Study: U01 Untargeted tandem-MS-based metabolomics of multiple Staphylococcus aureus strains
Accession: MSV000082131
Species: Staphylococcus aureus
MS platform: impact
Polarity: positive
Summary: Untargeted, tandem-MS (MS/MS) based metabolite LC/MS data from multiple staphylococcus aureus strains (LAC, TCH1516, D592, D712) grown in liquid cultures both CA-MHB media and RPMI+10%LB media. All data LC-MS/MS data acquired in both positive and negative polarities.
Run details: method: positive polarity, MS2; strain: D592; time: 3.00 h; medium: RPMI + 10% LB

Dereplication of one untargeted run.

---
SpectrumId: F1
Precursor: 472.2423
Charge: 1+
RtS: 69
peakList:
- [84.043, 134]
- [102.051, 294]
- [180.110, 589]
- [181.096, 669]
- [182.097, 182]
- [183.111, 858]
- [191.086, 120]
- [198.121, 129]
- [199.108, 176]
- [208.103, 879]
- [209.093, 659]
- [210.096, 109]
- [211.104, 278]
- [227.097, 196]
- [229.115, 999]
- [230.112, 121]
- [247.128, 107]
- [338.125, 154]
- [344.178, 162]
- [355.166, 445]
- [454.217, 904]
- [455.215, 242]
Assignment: Likely formula C20H33N5O8 ([M+H]+, ion C20H34N5O8+). Confidence 0.91.
Peaks: 181.096 C9H13N2O2+; 191.086 C15H11+; 198.121 C9H16N3O2+; 199.108 C9H15N2O3+; 208.103 C5H14N5O4+; 227.097 C5H15N4O6+; 230.112 C9H16N3O4+; 247.128 C10H19N2O5+; 455.215 C20H31N4O8+ (loss of NH3)
Structure candidates for C20H33N5O8 [M+H]+, most likely first: CC(C)C(NC(=O)C(CCC(=O)O)NC(=O)C1CCCN1C(=O)C(N)CCC(N)=O)C(=O)O (in silico) (12%); not listed (88%)

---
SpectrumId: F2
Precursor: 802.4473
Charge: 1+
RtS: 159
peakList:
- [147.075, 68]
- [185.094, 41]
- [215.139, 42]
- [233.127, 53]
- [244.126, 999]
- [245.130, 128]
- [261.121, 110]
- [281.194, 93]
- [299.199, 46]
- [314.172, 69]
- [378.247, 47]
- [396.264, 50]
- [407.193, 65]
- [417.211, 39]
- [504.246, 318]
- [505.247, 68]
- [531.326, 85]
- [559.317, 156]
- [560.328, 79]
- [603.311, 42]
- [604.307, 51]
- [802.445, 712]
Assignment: Likely formula C38H59N9O10 ([M+H]+, ion C38H60N9O10+). Confidence 0.94.
Peaks: 147.075 C5H11N2O3+; 185.094 C13H13O+; 215.139 C10H19N2O3+; 233.127 C13H17N2O2+; 299.199 C20H27O2+; 802.445 C38H60N9O10+ precursor
Structure candidates for C38H59N9O10 [M+H]+, most likely first: CC(NC(=O)C(N)CCCCN)C(=O)NC(C(=O)N1CCCC1C(=O)NC(Cc1ccc(O)cc1)C(=O)N1CCCC1C(=O)NC(CCC(N)=O)C(=O)O)C(C)C (52%); CC(N)C(=O)NC(CCCCN)C(=O)NC(C(=O)N1CCCC1C(=O)NC(Cc1ccc(O)cc1)C(=O)N1CCCC1C(=O)NC(CCC(N)=O)C(=O)O)C(C)C (in silico) (4%); not listed (44%)

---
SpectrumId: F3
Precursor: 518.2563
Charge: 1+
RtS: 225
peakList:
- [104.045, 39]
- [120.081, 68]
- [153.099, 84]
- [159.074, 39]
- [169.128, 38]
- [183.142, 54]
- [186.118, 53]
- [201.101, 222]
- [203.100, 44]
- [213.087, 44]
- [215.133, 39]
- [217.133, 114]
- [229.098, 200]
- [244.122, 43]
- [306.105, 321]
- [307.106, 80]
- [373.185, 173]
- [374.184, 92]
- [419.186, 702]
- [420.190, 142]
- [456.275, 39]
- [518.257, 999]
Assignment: Likely formula C23H37N5O7 ([M+Na]+, ion C23H37N5NaO7+). Likely class: Polypeptides. Another ion of the same compound would help confirm this. Confidence 0.92.
Peaks: 120.081 C8H10N+; 159.074 C4H12N2NaO3+; 217.133 C13H17N2O+; 244.122 C5H18N5O6+; 419.186 C18H28N4NaO6+ (loss of C5H9NO); 518.257 C23H37N5NaO7+ precursor

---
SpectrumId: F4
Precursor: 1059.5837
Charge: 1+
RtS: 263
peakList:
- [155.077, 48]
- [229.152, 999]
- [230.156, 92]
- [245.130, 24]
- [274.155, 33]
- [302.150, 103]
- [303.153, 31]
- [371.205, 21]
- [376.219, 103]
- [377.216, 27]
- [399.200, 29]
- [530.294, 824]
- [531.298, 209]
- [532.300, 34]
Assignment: The ion is C54H79N10O12+. Likely class: Polypeptides. Confidence 0.98.
